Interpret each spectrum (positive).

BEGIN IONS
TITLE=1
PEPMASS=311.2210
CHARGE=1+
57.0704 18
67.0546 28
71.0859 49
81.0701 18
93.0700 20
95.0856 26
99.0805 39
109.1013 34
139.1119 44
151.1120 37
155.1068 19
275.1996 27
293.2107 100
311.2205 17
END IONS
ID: Assigned ions: 293.2107 C18H29O3+, 151.1120 C10H15O+, 99.0805 C6H11O+, 71.0859 C5H11+. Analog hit: FA 18:2;O | [M+H]+ | delta +13.9793 | +O -H2. Ion C18H31O4+, neutral C18H30O4. Probably CH2 oxidized to a carbonyl; the site is not known. The scaffold is a hypothesis. Retention 3.3 min.

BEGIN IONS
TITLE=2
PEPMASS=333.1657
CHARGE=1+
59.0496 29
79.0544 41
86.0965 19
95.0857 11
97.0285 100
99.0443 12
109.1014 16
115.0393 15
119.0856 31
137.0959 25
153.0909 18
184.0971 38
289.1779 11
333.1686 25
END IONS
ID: C14H25N2O7+ fits the precursor and fragments; [M+H]+ of C14H24N2O7. Structure not assigned. Retention 3.3 min.

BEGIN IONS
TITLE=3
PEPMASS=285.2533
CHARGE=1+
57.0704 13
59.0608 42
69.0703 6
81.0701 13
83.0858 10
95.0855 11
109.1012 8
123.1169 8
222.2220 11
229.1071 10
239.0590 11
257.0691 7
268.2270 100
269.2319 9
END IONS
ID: Composition C16H33N2O2+; not identified further. Confidence 0.94. Retention 3.3 min.
Structure candidates for C16H29NO2 [M+NH4]+, most likely first: 18% 15-cyanopentadecanoic acid, N#CCCCCCCCCCCCCCCC(=O)O; 82% not listed

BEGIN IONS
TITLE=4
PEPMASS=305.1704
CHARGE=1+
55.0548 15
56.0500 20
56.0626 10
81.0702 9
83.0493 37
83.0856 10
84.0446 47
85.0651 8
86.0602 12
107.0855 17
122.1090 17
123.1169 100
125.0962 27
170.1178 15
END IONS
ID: Level 4: C13H24N2O6 | [M+H]+. Retention 3.4 min.

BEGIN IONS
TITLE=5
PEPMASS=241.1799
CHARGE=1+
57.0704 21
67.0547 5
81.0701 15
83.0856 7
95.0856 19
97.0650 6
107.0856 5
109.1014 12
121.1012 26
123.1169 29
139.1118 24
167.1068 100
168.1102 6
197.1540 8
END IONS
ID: C14H25O3+; most likely C14H24O3 as [M+H]+. No structure assigned. Confidence 0.72. Retention 3.4 min.

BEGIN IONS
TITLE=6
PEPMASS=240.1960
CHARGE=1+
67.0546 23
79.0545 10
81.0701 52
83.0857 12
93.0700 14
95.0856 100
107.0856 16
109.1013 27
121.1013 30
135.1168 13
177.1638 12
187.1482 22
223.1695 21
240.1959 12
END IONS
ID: Composition C14H26NO2+; not identified further. Confidence 0.99. Retention 3.4 min.

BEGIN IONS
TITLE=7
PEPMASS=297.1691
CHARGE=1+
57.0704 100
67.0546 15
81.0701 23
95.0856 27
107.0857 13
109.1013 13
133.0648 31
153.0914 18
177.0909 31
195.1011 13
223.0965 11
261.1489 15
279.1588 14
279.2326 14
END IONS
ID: Fragment formulas: 177.0909 C11H13O2+, 133.0648 C9H9O+, 95.0856 C7H11+, 57.0704 C4H9+. Composition C16H25O5+; not identified further. Confidence 0.98. Retention 3.4 min.

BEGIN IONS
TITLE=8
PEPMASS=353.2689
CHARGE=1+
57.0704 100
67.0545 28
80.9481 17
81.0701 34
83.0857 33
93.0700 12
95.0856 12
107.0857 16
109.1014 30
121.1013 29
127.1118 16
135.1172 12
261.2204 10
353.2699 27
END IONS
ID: Composition C21H37O4+; not identified further. Confidence 1.00. Retention 3.4 min.

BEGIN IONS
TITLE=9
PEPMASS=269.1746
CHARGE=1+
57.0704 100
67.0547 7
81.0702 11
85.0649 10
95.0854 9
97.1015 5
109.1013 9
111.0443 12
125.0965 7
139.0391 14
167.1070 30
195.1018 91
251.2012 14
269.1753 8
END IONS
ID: Composition C15H25O4+; not identified further. Confidence 1.00. Retention 3.5 min.

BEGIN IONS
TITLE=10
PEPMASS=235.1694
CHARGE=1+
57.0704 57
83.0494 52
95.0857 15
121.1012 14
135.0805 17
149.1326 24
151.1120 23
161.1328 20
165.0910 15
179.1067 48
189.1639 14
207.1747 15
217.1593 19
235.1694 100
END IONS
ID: Composition C15H23O2+; not identified further. Possibly formed in the source. Confidence 1.00. Retention 3.5 min.

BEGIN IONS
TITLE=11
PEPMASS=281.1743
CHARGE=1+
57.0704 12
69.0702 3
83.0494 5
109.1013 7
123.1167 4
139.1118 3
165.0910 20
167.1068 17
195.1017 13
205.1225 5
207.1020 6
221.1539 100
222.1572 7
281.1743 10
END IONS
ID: Composition C16H25O4+; not identified further. Confidence 1.00. Retention 3.5 min.

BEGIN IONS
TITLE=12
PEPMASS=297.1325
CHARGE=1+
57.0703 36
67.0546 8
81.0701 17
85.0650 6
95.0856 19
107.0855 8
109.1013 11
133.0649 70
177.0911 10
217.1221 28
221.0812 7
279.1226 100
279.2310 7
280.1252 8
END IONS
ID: Peaks explained: 279.1226 C15H19O5+, 217.1221 C14H17O2+, 133.0649 C9H9O+, 95.0856 C7H11+, 81.0701 C6H9+, 57.0703 C4H9+. C15H21O6+; most likely C15H20O6 as [M+H]+. No structure assigned. Confidence 0.85. Retention 3.5 min.

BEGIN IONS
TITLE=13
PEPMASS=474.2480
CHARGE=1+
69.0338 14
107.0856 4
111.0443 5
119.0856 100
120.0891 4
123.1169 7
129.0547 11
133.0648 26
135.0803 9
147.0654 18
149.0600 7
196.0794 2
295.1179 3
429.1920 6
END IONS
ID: No confident match or formula. Retention 3.5 min.

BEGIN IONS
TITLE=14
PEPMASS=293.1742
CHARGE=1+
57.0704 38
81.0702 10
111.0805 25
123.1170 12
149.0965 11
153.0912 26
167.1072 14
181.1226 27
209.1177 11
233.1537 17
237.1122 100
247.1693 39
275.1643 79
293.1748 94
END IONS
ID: Peaks explained: 275.1643 C17H23O3+, 247.1693 C16H23O2+, 237.1122 C13H17O4+. Composition C17H25O4+; not identified further. Confidence 0.99. Retention 3.5 min.

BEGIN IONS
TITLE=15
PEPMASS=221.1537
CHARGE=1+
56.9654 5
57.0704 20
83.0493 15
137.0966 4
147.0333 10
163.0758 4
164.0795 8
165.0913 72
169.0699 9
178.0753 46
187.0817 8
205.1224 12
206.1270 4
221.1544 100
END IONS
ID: C14H21O2+; most likely C14H20O2 as [M+H]+. No structure assigned. Confidence 0.94. Retention 3.5 min.

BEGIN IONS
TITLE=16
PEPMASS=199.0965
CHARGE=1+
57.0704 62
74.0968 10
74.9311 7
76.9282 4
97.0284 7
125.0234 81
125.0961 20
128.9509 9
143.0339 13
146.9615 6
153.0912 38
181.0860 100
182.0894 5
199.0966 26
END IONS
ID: Composition C10H15O4+; not identified further. Confidence 1.00. Retention 3.6 min.

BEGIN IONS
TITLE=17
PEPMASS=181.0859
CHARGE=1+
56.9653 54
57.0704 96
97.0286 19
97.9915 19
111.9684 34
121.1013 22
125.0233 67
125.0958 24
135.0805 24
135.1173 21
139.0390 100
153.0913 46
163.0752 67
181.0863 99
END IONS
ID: Composition C10H13O3+; not identified further. Confidence 1.00. Retention 3.6 min.

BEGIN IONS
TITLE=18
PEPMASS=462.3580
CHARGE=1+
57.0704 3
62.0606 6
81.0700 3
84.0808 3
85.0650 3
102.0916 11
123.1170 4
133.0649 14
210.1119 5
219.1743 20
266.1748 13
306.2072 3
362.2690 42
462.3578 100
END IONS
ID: Peaks explained: 362.2690 C22H36NO3+, 266.1748 C15H24NO3+, 219.1743 C15H23O+, 133.0649 C9H9O+, 102.0916 C5H12NO+, 62.0606 C2H8NO+. C28H48NO4+; most likely C28H47NO4 as [M+H]+. No structure assigned. Confidence 0.98. Retention 3.6 min.
Structure candidates for C28H47NO4 [M+H]+, most likely first: 18% CC(C)(C)c1cc(CCC(=O)OCCN2C(C)(C)CC(O)CC2(C)C)cc(C(C)(C)C)c1O (in silico); 6% CC(C)(C)c1cc(CCC(=O)OC2CC(C)(C)N(CCO)C(C)(C)C2)cc(C(C)(C)C)c1O; 5% CCCCc1cc(CCC(=O)OCCN2C(C)(C)CC(O)CC2(C)C)cc(CCCC)c1O; 71% not listed

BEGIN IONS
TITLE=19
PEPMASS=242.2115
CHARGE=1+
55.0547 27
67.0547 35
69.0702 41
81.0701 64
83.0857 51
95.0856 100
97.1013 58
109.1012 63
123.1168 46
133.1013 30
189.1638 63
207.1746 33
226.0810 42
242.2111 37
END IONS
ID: Fragment formulas: 189.1638 C14H21+, 109.1012 C8H13+, 95.0856 C7H11+, 81.0701 C6H9+. Composition C14H28NO2+; not identified further. Confidence 1.00. Retention 3.6 min.

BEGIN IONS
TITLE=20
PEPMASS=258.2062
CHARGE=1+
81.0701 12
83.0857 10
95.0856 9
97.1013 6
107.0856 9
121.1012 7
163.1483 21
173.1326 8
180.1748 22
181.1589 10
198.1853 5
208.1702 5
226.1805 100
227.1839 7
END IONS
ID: C14H28NO3+; most likely C14H27NO3 as [M+H]+. No structure assigned. Likely class: Fatty Acyls. Confidence 0.99. Retention 3.6 min.
Structure candidates for C14H27NO3 [M+H]+, most likely first: 9% COC(=O)CCCCCCCCCCCC(N)=O (in silico); 3% 14-amino-14-oxotetradecanoic acid, NC(=O)CCCCCCCCCCCCC(=O)O (in silico); 88% not listed

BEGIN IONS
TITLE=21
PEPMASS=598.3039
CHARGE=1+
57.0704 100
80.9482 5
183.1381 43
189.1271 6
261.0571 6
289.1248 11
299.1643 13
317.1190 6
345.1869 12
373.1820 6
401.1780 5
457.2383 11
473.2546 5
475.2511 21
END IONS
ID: Unknown. Retention 3.6 min.

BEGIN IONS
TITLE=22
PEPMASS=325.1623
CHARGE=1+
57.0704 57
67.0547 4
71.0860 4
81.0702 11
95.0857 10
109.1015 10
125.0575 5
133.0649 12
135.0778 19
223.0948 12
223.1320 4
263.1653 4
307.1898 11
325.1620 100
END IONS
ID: C15H26NaO6+; most likely C15H26O6 as [M+Na]+. No structure assigned. Confidence 0.92. Retention 3.6 min.

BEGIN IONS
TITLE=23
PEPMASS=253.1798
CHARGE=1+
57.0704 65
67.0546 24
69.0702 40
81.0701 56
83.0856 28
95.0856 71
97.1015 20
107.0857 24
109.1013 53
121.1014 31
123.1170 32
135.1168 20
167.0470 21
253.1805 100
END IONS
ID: Fragment formulas: 95.0856 C7H11+, 81.0701 C6H9+, 57.0704 C4H9+. C15H25O3+; most likely C15H24O3 as [M+H]+. No structure assigned. Confidence 0.90. Retention 3.6 min.

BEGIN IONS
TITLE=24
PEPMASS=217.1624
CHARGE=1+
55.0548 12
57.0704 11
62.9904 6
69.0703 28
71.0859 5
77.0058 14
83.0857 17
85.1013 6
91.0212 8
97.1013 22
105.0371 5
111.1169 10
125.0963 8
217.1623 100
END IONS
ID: Fragments: 97.1013 C7H13+, 69.0703 C5H9+. C12H25OS+; most likely C12H24OS as [M+H]+. No structure assigned. Confidence 0.94. Retention 3.6 min.
Structure candidates for C12H24OS [M+H]+, most likely first: 10% CCCCCCCCCCCC=S=O (in silico); 90% not listed

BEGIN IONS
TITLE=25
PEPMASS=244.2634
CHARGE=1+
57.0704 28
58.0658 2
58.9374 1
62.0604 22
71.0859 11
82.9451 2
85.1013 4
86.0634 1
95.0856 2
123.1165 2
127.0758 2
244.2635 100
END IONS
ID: Fragments: 123.1165 C9H15+, 85.1013 C6H13+, 71.0859 C5H11+, 62.0604 C2H8NO+, 58.0658 C3H8N+, 57.0704 C4H9+. Composition C15H34NO+; not identified further. Confidence 1.00. Retention 3.6 min.

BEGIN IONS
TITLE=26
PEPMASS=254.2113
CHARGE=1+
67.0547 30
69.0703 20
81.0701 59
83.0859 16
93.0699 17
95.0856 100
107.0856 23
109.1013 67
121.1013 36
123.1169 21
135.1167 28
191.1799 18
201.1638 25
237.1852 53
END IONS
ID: Composition C15H28NO2+; not identified further. Confidence 1.00. Retention 3.7 min.

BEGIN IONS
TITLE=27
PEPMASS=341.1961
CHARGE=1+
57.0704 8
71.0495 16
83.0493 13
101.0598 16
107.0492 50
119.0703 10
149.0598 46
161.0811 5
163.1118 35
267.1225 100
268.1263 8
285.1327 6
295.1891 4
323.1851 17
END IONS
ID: Composition C18H29O6+; not identified further. Confidence 1.00. Retention 3.7 min.

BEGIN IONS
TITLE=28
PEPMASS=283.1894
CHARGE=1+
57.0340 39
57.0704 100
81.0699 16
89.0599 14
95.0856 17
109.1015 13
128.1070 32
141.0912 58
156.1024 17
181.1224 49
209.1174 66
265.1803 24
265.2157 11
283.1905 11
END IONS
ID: Assigned ions: 265.1803 C16H25O3+, 209.1174 C12H17O3+, 181.1224 C11H17O2+, 141.0912 C8H13O2+, 57.0704 C4H9+, 57.0340 C3H5O+. C16H27O4+; most likely C16H26O4 as [M+H]+. No structure assigned. Confidence 0.95. Retention 3.7 min.

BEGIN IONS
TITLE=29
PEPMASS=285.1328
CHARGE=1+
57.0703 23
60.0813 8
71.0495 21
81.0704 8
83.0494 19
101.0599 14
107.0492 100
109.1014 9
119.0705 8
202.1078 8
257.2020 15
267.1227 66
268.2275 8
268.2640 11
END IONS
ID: Assigned ions: 267.1227 C14H19O5+, 107.0492 C7H7O+, 71.0495 C4H7O+, 57.0703 C4H9+. C14H21O6+; most likely C14H20O6 as [M+H]+. No structure assigned. Likely class: Fatty Acyls. Confidence 0.94. Retention 3.7 min.
Structure candidates for C14H20O6 [M+H]+, most likely first: 18% O=C(CCc1ccc(O)cc1)OCC(CO)(CO)CO (in silico); 82% not listed

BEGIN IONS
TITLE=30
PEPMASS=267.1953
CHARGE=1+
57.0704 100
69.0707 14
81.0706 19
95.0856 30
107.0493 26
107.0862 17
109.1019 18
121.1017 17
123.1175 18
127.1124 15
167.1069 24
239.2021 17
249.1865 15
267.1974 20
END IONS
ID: Composition C16H27O3+; not identified further. Confidence 1.00. Retention 3.7 min.

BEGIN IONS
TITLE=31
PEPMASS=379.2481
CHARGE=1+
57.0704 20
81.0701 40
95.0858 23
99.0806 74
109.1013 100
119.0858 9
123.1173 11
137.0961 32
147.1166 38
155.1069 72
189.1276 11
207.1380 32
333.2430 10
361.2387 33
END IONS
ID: Composition C22H35O5+; not identified further. Confidence 0.99. Retention 3.7 min.

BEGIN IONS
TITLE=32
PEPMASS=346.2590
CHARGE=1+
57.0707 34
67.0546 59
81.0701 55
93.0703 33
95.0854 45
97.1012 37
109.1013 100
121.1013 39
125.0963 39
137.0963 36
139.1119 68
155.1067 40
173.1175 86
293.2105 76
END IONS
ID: Fragments: 293.2105 C18H29O3+, 173.1175 C9H17O3+, 109.1013 C8H13+. C18H36NO5+; most likely C18H32O5 as [M+NH4]+. No structure assigned. Confidence 0.97. Retention 3.7 min.

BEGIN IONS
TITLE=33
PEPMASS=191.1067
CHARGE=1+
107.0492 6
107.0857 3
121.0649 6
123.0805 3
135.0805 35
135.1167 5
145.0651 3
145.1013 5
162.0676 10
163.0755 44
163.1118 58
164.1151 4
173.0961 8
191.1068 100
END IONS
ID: Fragment formulas: 163.1118 C11H15O+, 163.0755 C10H11O2+. Composition C12H15O2+; not identified further. Confidence 1.00. Retention 3.7 min.

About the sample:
Source given for the study: environmental samples
MS platform: Q Exactive
Study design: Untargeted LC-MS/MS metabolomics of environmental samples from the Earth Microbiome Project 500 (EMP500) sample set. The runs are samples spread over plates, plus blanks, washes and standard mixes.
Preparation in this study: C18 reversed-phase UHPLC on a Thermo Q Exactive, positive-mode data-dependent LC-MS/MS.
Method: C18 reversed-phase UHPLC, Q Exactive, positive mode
Title: EMP 500 Metabolomics
